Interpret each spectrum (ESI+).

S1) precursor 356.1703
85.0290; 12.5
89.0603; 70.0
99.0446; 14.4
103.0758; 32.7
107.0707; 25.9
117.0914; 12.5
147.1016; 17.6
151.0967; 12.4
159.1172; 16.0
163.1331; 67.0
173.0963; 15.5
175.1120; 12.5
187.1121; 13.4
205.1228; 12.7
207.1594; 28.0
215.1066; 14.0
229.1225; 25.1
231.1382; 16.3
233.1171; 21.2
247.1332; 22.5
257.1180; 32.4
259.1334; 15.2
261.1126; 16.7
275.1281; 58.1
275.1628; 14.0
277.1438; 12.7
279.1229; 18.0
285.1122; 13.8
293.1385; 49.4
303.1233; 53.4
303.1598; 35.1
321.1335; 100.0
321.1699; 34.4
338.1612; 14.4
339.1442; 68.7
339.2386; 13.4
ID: Ion formula C17H26NO7+; adduct and structure open. Estimated probability 1.00. Elutes at 311 s.
Fragment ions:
- 85.0290 C4H5O2+
- 89.0603 C4H9O2+
- 99.0446 C5H7O2+
- 103.0758 C5H11O2+
- 107.0707 C4H11O3+
- 117.0914 C6H13O2+
- 147.1016 C7H15O3+
- 151.0967 C6H15O4+
- 159.1172 C12H15+ (C5H11NO7 lost)
- 163.1331 C8H19O3+ (C9H7NO4 lost)
- 173.0963 C12H13O+ (C5H13NO6 lost)
- 175.1120 C12H15O+ (C5H11NO6 lost)
- 187.1121 C13H15O+ (C4H11NO6 lost)
- 205.1228 C13H17O2+ (C4H9NO5 lost)
- 215.1066 C14H15O2+ (C3H11NO5 lost)
- 229.1225 C15H17O2+ (C2H9NO5 lost)
- 231.1382 C15H19O2+ (C2H7NO5 lost)
- 233.1171 C14H17O3+ (C3H9NO4 lost)
- 247.1332 C15H19O3+ (C2H7NO4 lost)
- 257.1180 C16H17O3+ (CH9NO4 lost)
- 259.1334 C16H19O3+ (CH7NO4 lost)
- 261.1126 C15H17O4+ (C2H9NO3 lost)
- 275.1281 C16H19O4+ (CH7NO3 lost)
- 277.1438 C16H21O4+ (CH5NO3 lost)
- 279.1229 C15H19O5+ (C2H7NO2 lost)
- 285.1122 C17H17O4+ (H9NO3 lost)
- 293.1385 C16H21O5+ (CH5NO2 lost)
- 303.1233 C17H19O5+ (2 H2O + NH3 lost)
- 321.1335 C17H21O6+ (H2O + NH3 lost)
- 338.1612 C17H24NO6+ (H2O lost)
- 339.1442 C17H23O7+ (NH3 lost)

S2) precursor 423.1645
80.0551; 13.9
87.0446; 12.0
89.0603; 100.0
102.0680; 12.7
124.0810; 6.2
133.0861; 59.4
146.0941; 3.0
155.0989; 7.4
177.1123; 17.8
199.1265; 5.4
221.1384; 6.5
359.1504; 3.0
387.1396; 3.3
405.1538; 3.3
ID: Ion formula probably C21H27O9+. Estimated probability 0.74. Elutes at 316 s.
Fragment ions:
- 87.0446 C4H7O2+
- 89.0603 C4H9O2+
- 133.0861 C6H13O3+
- 177.1123 C8H17O4+
- 221.1384 C10H21O5+

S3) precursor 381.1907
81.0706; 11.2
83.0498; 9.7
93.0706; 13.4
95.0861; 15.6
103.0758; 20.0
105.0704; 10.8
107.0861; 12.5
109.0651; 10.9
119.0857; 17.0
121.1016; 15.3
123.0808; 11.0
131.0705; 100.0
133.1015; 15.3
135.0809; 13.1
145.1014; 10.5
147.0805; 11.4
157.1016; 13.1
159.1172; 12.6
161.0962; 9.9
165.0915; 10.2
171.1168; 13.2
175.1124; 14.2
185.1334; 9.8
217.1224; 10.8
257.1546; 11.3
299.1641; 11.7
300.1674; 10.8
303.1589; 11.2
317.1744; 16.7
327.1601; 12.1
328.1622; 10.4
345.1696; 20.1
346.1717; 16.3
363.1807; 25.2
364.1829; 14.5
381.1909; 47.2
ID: Ion C20H29O7+, likely [M+H]+ of C20H28O7; structure open. Estimated probability 0.92. Elutes at 404 s.
Fragment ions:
- 81.0706 C6H9+
- 83.0498 C5H7O+
- 93.0706 C7H9+
- 95.0861 C7H11+
- 103.0758 C5H11O2+
- 105.0704 C8H9+
- 107.0861 C8H11+
- 109.0651 C7H9O+
- 119.0857 C9H11+
- 121.1016 C9H13+
- 123.0808 C8H11O+
- 131.0705 C6H11O3+
- 133.1015 C10H13+
- 135.0809 C9H11O+
- 145.1014 C11H13+
- 147.0805 C10H11O+
- 157.1016 C12H13+
- 159.1172 C12H15+
- 161.0962 C11H13O+
- 165.0915 C10H13O2+
- 171.1168 C13H15+
- 175.1124 C12H15O+
- 185.1334 C14H17+ (C6H12O7 lost)
- 217.1224 C14H17O2+ (C6H12O5 lost)
- 257.1546 C17H21O2+ (C3H8O5 lost)
- 299.1641 C19H23O3+ (CH6O4 lost)
- 327.1601 C20H23O4+ (3 H2O lost)
- 345.1696 C20H25O5+ (2 H2O lost)
- 363.1807 C20H27O6+ (H2O lost)
- 381.1909 precursor

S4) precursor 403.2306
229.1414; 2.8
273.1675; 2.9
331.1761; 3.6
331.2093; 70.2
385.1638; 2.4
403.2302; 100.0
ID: Ion C18H36NaO8+, likely [M+Na]+ of C18H36O8; structure open. Class: Carboxylic acids and derivatives. Estimated probability 0.93. Elutes at 381 s.
Ranked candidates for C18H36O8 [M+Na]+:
- 0.27 CCC(C)COCCOCCOCCOCCOCCOCCC(=O)O
- 0.22 CCCCCOCCOCCOCCOCCOCCOCCC(=O)O
- 0.05 CC(O)COC(C)COC(C)COC(C)COC(C)COCCC(=O)O
- 0.46 other
Fragment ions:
- 273.1675 C12H26NaO5+ (C6H10O3 lost)
- 331.2093 C15H32NaO6+ (C3H4O2 lost)
- 403.2302 precursor

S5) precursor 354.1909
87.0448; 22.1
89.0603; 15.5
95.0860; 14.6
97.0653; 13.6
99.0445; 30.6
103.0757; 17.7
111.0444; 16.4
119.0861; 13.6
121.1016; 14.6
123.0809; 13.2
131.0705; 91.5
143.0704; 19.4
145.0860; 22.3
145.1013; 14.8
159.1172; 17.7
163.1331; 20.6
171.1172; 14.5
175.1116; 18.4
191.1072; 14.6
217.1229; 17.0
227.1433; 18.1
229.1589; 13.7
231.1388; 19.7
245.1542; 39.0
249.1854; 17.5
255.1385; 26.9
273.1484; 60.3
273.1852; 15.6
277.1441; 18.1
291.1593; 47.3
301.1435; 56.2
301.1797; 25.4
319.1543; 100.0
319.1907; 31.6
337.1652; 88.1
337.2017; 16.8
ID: Ion C18H28NO6+, likely [M+NH4]+ of C18H24O6; structure open. Estimated probability 0.95. Elutes at 408 s.
Fragment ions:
- 87.0448 C4H7O2+
- 89.0603 C4H9O2+
- 95.0860 C7H11+
- 97.0653 C6H9O+
- 99.0445 C5H7O2+
- 103.0757 C5H11O2+
- 111.0444 C6H7O2+
- 119.0861 C9H11+
- 121.1016 C9H13+
- 123.0809 C8H11O+
- 131.0705 C6H11O3+
- 143.0704 C7H11O3+
- 145.0860 C7H13O3+
- 145.1013 C11H13+
- 159.1172 C12H15+ (C6H13NO6 lost)
- 163.1331 C8H19O3+ (C10H9NO3 lost)
- 171.1172 C13H15+ (C5H13NO6 lost)
- 175.1116 C12H15O+ (C6H13NO5 lost)
- 191.1072 C12H15O2+ (C6H13NO4 lost)
- 217.1229 C14H17O2+ (C4H11NO4 lost)
- 227.1433 C16H19O+ (C2H9NO5 lost)
- 229.1589 C16H21O+ (C2H7NO5 lost)
- 231.1388 C15H19O2+ (C3H9NO4 lost)
- 245.1542 C16H21O2+ (C2H7NO4 lost)
- 249.1854 C16H25O2+ (C2H3NO4 lost)
- 255.1385 C17H19O2+ (CH9NO4 lost)
- 273.1484 C17H21O3+ (CH7NO3 lost)
- 277.1441 C16H21O4+ (C2H7NO2 lost)
- 291.1593 C17H23O4+ (CH5NO2 lost)
- 301.1435 C18H21O4+ (2 H2O + NH3 lost)
- 319.1543 C18H23O5+ (H2O + NH3 lost)
- 337.1652 C18H25O6+ (NH3 lost)

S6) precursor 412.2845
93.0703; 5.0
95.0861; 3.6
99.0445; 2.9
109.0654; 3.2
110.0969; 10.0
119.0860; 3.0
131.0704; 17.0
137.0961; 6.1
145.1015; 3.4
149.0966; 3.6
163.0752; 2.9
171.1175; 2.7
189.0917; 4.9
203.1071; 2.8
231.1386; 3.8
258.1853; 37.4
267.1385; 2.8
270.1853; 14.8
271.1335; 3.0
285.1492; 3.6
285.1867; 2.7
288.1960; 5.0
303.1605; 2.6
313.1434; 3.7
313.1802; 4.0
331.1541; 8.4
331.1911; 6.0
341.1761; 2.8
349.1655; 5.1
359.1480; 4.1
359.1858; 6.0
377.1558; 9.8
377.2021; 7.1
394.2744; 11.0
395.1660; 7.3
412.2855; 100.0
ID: Ion formula C26H38NO3+; adduct and structure open. Estimated probability 0.97. Elutes at 409 s.
Fragment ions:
- 93.0703 C7H9+
- 95.0861 C7H11+
- 99.0445 C5H7O2+
- 109.0654 C7H9O+
- 110.0969 C7H12N+
- 119.0860 C9H11+
- 131.0704 C6H11O3+
- 137.0961 C9H13O+
- 145.1015 C11H13+
- 149.0966 C10H13O+
- 163.0752 C10H11O2+
- 171.1175 C13H15+
- 189.0917 C12H13O2+
- 203.1071 C13H15O2+
- 231.1386 C15H19O2+ (C11H19NO lost)
- 258.1853 C17H24NO+ (C9H14O2 lost)
- 267.1385 C18H19O2+ (C8H19NO lost)
- 270.1853 C18H24NO+ (C8H14O2 lost)
- 271.1335 C17H19O3+ (C9H19N lost)
- 285.1492 C18H21O3+ (C8H17N lost)
- 285.1867 C19H25O2+ (C7H13NO lost)
- 288.1960 C18H26NO2+ (C8H12O lost)
- 313.1802 C20H25O3+ (C6H13N lost)
- 394.2744 C26H36NO2+ (H2O lost)
- 412.2855 precursor

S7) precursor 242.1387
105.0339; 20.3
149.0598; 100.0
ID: Ion formula C12H20NO4+; adduct and structure open. Class: Benzene and substituted derivatives. Estimated probability 1.00. Elutes at 457 s.
Fragment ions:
- 105.0339 C7H5O+ (C5H15NO3 lost)
- 149.0598 C9H9O2+ (C3H11NO2 lost)

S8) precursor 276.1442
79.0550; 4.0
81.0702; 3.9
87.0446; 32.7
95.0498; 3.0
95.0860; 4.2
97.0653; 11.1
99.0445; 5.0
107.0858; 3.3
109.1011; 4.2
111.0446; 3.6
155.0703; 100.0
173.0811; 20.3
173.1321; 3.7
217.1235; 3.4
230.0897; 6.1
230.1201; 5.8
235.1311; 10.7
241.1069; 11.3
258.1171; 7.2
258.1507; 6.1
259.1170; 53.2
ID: Ion C12H22NO6+, likely [M+NH4]+ of C12H18O6; structure open. Estimated probability 0.94. Elutes at 417 s.
Ranked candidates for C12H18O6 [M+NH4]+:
- 0.48 4,8,12-trimethyl-1,5,9-trioxacyclododecane-2,6,10-trione, CC1CC(=O)OC(C)CC(=O)OC(C)CC(=O)O1
- 0.06 3,8,12-trimethyl-1,5,9-trioxacyclododecane-2,6,10-trione, CC1CC(=O)OCC(C)C(=O)OC(C)CC(=O)O1
- 0.03 3-(3-but-3-enoyloxybutanoyloxy)butanoic acid, C=CCC(=O)OC(C)CC(=O)OC(C)CC(=O)O
- 0.43 other
Fragment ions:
- 87.0446 C4H7O2+ (C8H15NO4 lost)
- 95.0860 C7H11+ (C5H11NO6 lost)
- 97.0653 C6H9O+ (C6H13NO5 lost)
- 99.0445 C5H7O2+ (C7H15NO4 lost)
- 109.1011 C8H13+ (C4H9NO6 lost)
- 155.0703 C8H11O3+ (C4H11NO3 lost)
- 173.0811 C8H13O4+ (C4H9NO2 lost)
- 241.1069 C12H17O5+ (H2O + NH3 lost)

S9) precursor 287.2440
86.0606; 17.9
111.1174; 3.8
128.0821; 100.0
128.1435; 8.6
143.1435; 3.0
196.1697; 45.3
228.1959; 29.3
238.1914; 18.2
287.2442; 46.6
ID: Ion C14H31N4O2+, likely [M+H]+ of C14H30N4O2; structure open. Estimated probability 0.76. Elutes at 354 s.
Fragment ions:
- 86.0606 C4H8NO+
- 128.0821 C5H10N3O+ (C9H21NO lost)
- 128.1435 C8H18N+ (C6H13N3O2 lost)
- 196.1697 C12H22NO+ (C2H9N3O lost)
- 228.1959 C13H26NO2+ (CH5N3 lost)
- 238.1914 C13H24N3O+ (CH7NO lost)
- 287.2442 precursor

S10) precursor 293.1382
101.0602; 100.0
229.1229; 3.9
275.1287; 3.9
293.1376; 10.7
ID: Ion formula C16H21O5+; adduct and structure open. Estimated probability 0.99. Elutes at 379 s.
Fragment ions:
- 101.0602 C5H9O2+ (C11H12O3 lost)
- 293.1376 precursor

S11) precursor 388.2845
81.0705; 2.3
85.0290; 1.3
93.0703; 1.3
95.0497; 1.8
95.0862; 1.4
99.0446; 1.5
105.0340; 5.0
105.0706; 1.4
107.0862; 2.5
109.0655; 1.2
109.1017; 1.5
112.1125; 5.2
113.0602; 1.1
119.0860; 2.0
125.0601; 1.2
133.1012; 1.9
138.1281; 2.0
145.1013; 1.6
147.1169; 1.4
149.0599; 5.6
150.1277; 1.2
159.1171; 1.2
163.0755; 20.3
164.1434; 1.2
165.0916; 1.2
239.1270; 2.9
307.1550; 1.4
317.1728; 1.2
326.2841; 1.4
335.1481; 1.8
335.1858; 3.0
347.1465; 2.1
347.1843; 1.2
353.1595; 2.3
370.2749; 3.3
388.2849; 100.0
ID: Ion formula C24H38NO3+; adduct and structure open. Estimated probability 0.99. Elutes at 396 s.
Fragment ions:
- 81.0705 C6H9+
- 85.0290 C4H5O2+
- 93.0703 C7H9+
- 95.0497 C6H7O+
- 95.0862 C7H11+
- 99.0446 C5H7O2+
- 105.0340 C7H5O+
- 105.0706 C8H9+
- 107.0862 C8H11+
- 109.0655 C7H9O+
- 109.1017 C8H13+
- 112.1125 C7H14N+
- 113.0602 C6H9O2+
- 119.0860 C9H11+
- 125.0601 C7H9O2+
- 133.1012 C10H13+
- 138.1281 C9H16N+
- 145.1013 C11H13+
- 147.1169 C11H15+
- 149.0599 C9H9O2+
- 150.1277 C10H16N+
- 159.1171 C12H15+
- 163.0755 C10H11O2+
- 164.1434 C11H18N+
- 165.0916 C10H13O2+
- 370.2749 C24H36NO2+ (H2O lost)
- 388.2849 precursor

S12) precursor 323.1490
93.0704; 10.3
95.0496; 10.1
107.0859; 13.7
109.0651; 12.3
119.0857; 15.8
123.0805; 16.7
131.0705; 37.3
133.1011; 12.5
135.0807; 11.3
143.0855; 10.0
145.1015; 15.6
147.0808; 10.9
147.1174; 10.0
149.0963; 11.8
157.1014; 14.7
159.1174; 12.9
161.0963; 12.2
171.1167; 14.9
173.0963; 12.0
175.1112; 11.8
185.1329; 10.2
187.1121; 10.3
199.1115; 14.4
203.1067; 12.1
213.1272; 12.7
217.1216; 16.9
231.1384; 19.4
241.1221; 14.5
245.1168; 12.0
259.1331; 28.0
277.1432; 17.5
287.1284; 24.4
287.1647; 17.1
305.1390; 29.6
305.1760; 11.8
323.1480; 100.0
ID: Ion formula C17H23O6+; adduct and structure open. Estimated probability 1.00. Elutes at 331 s.
Fragment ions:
- 93.0704 C7H9+
- 95.0496 C6H7O+
- 107.0859 C8H11+
- 109.0651 C7H9O+
- 119.0857 C9H11+
- 123.0805 C8H11O+
- 131.0705 C6H11O3+ (C11H12O3 lost)
- 133.1011 C10H13+ (C7H10O6 lost)
- 135.0807 C9H11O+ (C8H12O5 lost)
- 143.0855 C11H11+ (C6H12O6 lost)
- 145.1015 C11H13+ (C6H10O6 lost)
- 147.0808 C10H11O+ (C7H12O5 lost)
- 147.1174 C11H15+ (C6H8O6 lost)
- 149.0963 C10H13O+ (C7H10O5 lost)
- 157.1014 C12H13+ (C5H10O6 lost)
- 159.1174 C12H15+ (C5H8O6 lost)
- 161.0963 C11H13O+ (C6H10O5 lost)
- 171.1167 C13H15+ (C4H8O6 lost)
- 173.0963 C12H13O+ (C5H10O5 lost)
- 185.1329 C14H17+ (C3H6O6 lost)
- 187.1121 C13H15O+ (C4H8O5 lost)
- 199.1115 C14H15O+ (C3H8O5 lost)
- 203.1067 C13H15O2+ (C4H8O4 lost)
- 213.1272 C15H17O+ (C2H6O5 lost)
- 231.1384 C15H19O2+ (C2H4O4 lost)
- 241.1221 C16H17O2+ (CH6O4 lost)
- 259.1331 C16H19O3+ (CH2O2 + H2O lost)
- 287.1284 C17H19O4+ (2 H2O lost)
- 305.1390 C17H21O5+ (H2O lost)
- 323.1480 precursor

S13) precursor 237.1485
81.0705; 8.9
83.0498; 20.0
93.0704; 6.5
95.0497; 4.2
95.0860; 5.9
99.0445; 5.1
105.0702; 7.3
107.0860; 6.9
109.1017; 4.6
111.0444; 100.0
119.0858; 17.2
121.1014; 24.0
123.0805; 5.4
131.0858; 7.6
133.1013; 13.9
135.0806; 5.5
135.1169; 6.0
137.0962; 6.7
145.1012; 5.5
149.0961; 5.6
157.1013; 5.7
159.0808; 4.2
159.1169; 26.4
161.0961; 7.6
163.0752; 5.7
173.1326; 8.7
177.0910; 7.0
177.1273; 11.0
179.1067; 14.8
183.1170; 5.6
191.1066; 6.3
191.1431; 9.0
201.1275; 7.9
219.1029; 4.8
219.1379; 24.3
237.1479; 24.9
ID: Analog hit: 7-methylidene-10-oxo-4-propan-2-ylundec-5-enoic acid | C=C(C=CC(CCC(=O)O)C(C)C)CCC(C)=O | [M+H]+ | delta -16.0313 | -CH4. That gives C14H20O3 ([M+H]+). The scaffold is a hypothesis. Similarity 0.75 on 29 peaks. Elutes at 426 s.
Fragment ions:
- 81.0705 C6H9+ (C8H12O3 lost)
- 93.0704 C7H9+ (C7H12O3 lost)
- 95.0497 C6H7O+ (C8H14O2 lost)
- 95.0860 C7H11+ (C7H10O3 lost)
- 99.0445 C5H7O2+ (C9H14O lost)
- 105.0702 C8H9+ (C6H12O3 lost)
- 107.0860 C8H11+ (C6H10O3 lost)
- 109.1017 C8H13+ (C6H8O3 lost)
- 111.0444 C6H7O2+ (C8H14O lost)
- 119.0858 C9H11+ (C5H10O3 lost)
- 121.1014 C9H13+ (C5H8O3 lost)
- 123.0805 C8H11O+ (C6H10O2 lost)
- 131.0858 C10H11+ (C4H10O3 lost)
- 133.1013 C10H13+ (C4H8O3 lost)
- 135.1169 C10H15+ (C4H6O3 lost)
- 137.0962 C9H13O+ (C5H8O2 lost)
- 157.1013 C12H13+ (C2H8O3 lost)
- 159.0808 C11H11O+ (C3H10O2 lost)
- 159.1169 C12H15+ (C2H6O3 lost)
- 161.0961 C11H13O+ (C3H8O2 lost)
- 163.0752 C10H11O2+ (C4H10O lost)
- 173.1326 C13H17+ (CH2O2 + H2O lost)
- 177.1273 C12H17O+ (C2H4O2 lost)
- 179.1067 C11H15O2+ (C3H6O lost)
- 183.1170 C14H15+ (3 H2O lost)
- 201.1275 C14H17O+ (2 H2O lost)
- 219.1379 C14H19O2+ (H2O lost)
- 237.1479 precursor

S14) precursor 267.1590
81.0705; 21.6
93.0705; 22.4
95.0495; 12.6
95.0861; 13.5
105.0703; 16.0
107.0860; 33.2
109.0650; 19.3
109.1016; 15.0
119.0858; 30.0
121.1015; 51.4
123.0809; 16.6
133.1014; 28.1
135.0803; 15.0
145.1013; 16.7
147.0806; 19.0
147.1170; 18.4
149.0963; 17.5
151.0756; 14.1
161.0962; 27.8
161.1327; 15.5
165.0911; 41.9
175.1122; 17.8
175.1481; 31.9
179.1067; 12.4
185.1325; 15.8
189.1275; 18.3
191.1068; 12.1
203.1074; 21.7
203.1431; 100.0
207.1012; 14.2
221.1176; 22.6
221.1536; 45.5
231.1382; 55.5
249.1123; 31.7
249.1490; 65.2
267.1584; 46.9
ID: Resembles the [M+H]+ spectrum of parthenolide (C=C1C(=O)OC2C1CCC(C)=CCCC1(C)OC21, m/z 249.1485); the precursor differs by +H2O. Ion formula C15H23O4+. The link is tentative. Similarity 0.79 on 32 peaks. Elutes at 348 s.
Fragment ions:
- 81.0705 C6H9+ (C9H14O4 lost)
- 93.0705 C7H9+ (C8H14O4 lost)
- 95.0861 C7H11+ (C8H12O4 lost)
- 105.0703 C8H9+ (C7H14O4 lost)
- 107.0860 C8H11+ (C7H12O4 lost)
- 109.0650 C7H9O+ (C8H14O3 lost)
- 109.1016 C8H13+ (C7H10O4 lost)
- 119.0858 C9H11+ (C6H12O4 lost)
- 121.1015 C9H13+ (C6H10O4 lost)
- 123.0809 C8H11O+ (C7H12O3 lost)
- 133.1014 C10H13+ (C5H10O4 lost)
- 135.0803 C9H11O+ (C6H12O3 lost)
- 145.1013 C11H13+ (C4H10O4 lost)
- 147.0806 C10H11O+ (C5H12O3 lost)
- 147.1170 C11H15+ (C4H8O4 lost)
- 149.0963 C10H13O+ (C5H10O3 lost)
- 151.0756 C9H11O2+ (C6H12O2 lost)
- 161.0962 C11H13O+ (C4H10O3 lost)
- 161.1327 C12H17+ (C3H6O4 lost)
- 165.0911 C10H13O2+ (C5H10O2 lost)
- 175.1122 C12H15O+ (C3H8O3 lost)
- 175.1481 C13H19+ (C2H4O4 lost)
- 179.1067 C11H15O2+ (C4H8O2 lost)
- 185.1325 C14H17+ (CH6O4 lost)
- 189.1275 C13H17O+ (C2H6O3 lost)
- 191.1068 C12H15O2+ (C3H8O2 lost)
- 203.1074 C13H15O2+ (C2H8O2 lost)
- 203.1431 C14H19O+ (CH2O2 + H2O lost)
- 221.1176 C13H17O3+ (C2H6O lost)
- 221.1536 C14H21O2+ (CH2O2 lost)
- 231.1382 C15H19O2+ (2 H2O lost)
- 249.1490 C15H21O3+ (H2O lost)
- 267.1584 precursor

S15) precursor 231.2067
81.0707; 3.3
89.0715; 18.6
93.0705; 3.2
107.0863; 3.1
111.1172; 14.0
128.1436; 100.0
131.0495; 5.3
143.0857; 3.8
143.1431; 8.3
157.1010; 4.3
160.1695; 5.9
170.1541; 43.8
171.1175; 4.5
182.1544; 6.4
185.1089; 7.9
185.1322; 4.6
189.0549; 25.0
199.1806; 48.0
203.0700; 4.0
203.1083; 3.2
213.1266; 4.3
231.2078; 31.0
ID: Ion C12H27N2O2+, likely [M+H]+ of C12H26N2O2; structure open. Estimated probability 0.97. Elutes at 328 s.
Fragment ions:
- 89.0715 C3H9N2O+ (C9H18O lost)
- 111.1172 C8H15+ (C4H12N2O2 lost)
- 128.1436 C8H18N+ (C4H9NO2 lost)
- 143.1431 C9H19O+ (C3H8N2O lost)
- 160.1695 C9H22NO+ (C3H5NO lost)
- 170.1541 C10H20NO+ (C2H7NO lost)
- 182.1544 C11H20NO+ (CH7NO lost)
- 199.1806 C11H23N2O+ (CH4O lost)
- 231.2078 precursor

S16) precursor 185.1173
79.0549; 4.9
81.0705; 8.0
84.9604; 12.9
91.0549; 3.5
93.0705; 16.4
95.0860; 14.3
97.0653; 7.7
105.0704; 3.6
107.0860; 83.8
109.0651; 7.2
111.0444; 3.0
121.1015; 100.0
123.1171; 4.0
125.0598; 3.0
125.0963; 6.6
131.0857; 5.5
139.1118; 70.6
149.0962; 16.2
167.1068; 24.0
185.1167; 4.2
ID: Ion formula C10H17O3+; adduct and structure open. Estimated probability 0.99. Elutes at 378 s.
Fragment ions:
- 79.0549 C6H7+ (C4H10O3 lost)
- 81.0705 C6H9+ (C4H8O3 lost)
- 93.0705 C7H9+ (C3H8O3 lost)
- 95.0860 C7H11+ (C3H6O3 lost)
- 97.0653 C6H9O+ (C4H8O2 lost)
- 107.0860 C8H11+ (C2H6O3 lost)
- 109.0651 C7H9O+ (C3H8O2 lost)
- 121.1015 C9H13+ (CH2O2 + H2O lost)
- 125.0963 C8H13O+ (C2H4O2 lost)
- 131.0857 C10H11+ (3 H2O lost)
- 139.1118 C9H15O+ (CH2O2 lost)
- 149.0962 C10H13O+ (2 H2O lost)
- 167.1068 C10H15O2+ (H2O lost)
- 185.1167 precursor

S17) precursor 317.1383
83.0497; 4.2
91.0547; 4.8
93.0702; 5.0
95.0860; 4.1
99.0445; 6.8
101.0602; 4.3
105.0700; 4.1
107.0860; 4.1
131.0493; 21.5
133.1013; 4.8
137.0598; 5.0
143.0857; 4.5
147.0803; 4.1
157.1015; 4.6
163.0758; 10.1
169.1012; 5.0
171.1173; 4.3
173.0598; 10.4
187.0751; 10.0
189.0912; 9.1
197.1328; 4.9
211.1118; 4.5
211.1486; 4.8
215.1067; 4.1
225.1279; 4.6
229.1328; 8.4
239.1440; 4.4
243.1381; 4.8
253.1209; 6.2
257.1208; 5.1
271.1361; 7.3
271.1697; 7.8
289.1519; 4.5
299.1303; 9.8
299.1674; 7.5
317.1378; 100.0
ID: Ion formula C18H21O5+; adduct and structure open. Estimated probability 1.00. Elutes at 374 s.
Fragment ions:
- 83.0497 C5H7O+
- 91.0547 C7H7+
- 93.0702 C7H9+
- 95.0860 C7H11+
- 99.0445 C5H7O2+
- 101.0602 C5H9O2+
- 105.0700 C8H9+
- 107.0860 C8H11+
- 131.0493 C9H7O+ (C9H14O4 lost)
- 133.1013 C10H13+ (C8H8O5 lost)
- 137.0598 C8H9O2+ (C10H12O3 lost)
- 143.0857 C11H11+ (C7H10O5 lost)
- 147.0803 C10H11O+ (C8H10O4 lost)
- 157.1015 C12H13+ (C6H8O5 lost)
- 163.0758 C10H11O2+ (C8H10O3 lost)
- 169.1012 C13H13+ (C5H8O5 lost)
- 171.1173 C13H15+ (C5H6O5 lost)
- 173.0598 C11H9O2+ (C7H12O3 lost)
- 187.0751 C12H11O2+ (C6H10O3 lost)
- 189.0912 C12H13O2+ (C6H8O3 lost)
- 197.1328 C15H17+ (C3H4O5 lost)
- 211.1118 C15H15O+ (C3H6O4 lost)
- 211.1486 C16H19+ (C2H2O5 lost)
- 215.1067 C14H15O2+ (C4H6O3 lost)
- 225.1279 C16H17O+ (C2H4O4 lost)
- 239.1440 C17H19O+ (CH2O4 lost)
- 243.1381 C16H19O2+ (C2H2O3 lost)
- 317.1378 precursor

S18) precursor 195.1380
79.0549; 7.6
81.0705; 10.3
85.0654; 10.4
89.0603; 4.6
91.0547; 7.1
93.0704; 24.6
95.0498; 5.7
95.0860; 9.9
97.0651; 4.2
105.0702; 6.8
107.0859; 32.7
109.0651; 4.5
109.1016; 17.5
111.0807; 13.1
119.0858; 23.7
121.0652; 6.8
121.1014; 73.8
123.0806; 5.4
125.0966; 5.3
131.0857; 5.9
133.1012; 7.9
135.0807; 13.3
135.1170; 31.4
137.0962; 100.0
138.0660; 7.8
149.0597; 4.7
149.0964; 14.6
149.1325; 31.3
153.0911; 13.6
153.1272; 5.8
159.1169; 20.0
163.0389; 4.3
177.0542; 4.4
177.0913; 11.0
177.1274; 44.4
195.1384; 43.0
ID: Ion formula C12H19O2+; adduct and structure open. Possibly formed in the source. Estimated probability 1.00. Elutes at 411 s.
Fragment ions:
- 79.0549 C6H7+ (C6H12O2 lost)
- 81.0705 C6H9+ (C6H10O2 lost)
- 85.0654 C5H9O+ (C7H10O lost)
- 91.0547 C7H7+ (C5H12O2 lost)
- 93.0704 C7H9+ (C5H10O2 lost)
- 95.0498 C6H7O+ (C6H12O lost)
- 95.0860 C7H11+ (C5H8O2 lost)
- 97.0651 C6H9O+ (C6H10O lost)
- 105.0702 C8H9+ (C4H10O2 lost)
- 107.0859 C8H11+ (C4H8O2 lost)
- 109.0651 C7H9O+ (C5H10O lost)
- 109.1016 C8H13+ (C4H6O2 lost)
- 111.0807 C7H11O+ (C5H8O lost)
- 119.0858 C9H11+ (C3H8O2 lost)
- 121.0652 C8H9O+ (C4H10O lost)
- 121.1014 C9H13+ (C3H6O2 lost)
- 123.0806 C8H11O+ (C4H8O lost)
- 125.0966 C8H13O+ (C4H6O lost)
- 131.0857 C10H11+ (C2H8O2 lost)
- 133.1012 C10H13+ (C2H6O2 lost)
- 135.0807 C9H11O+ (C3H8O lost)
- 135.1170 C10H15+ (C2H4O2 lost)
- 137.0962 C9H13O+ (C3H6O lost)
- 149.0964 C10H13O+ (C2H6O lost)
- 149.1325 C11H17+ (CH2O2 lost)
- 153.0911 C9H13O2+ (C3H6 lost)
- 153.1272 C10H17O+ (C2H2O lost)
- 159.1169 C12H15+ (2 H2O lost)
- 177.1274 C12H17O+ (H2O lost)
- 195.1384 precursor

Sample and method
Source given for the study: environmental samples
MS platform: Q Exactive
Preparation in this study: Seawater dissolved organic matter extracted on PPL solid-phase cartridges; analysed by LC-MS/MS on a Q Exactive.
Sample metadata: material: seawater dissolved organic matter (PPL extract); extract: PPL solid phase extraction; setting: coastal survey (SMART)
Title: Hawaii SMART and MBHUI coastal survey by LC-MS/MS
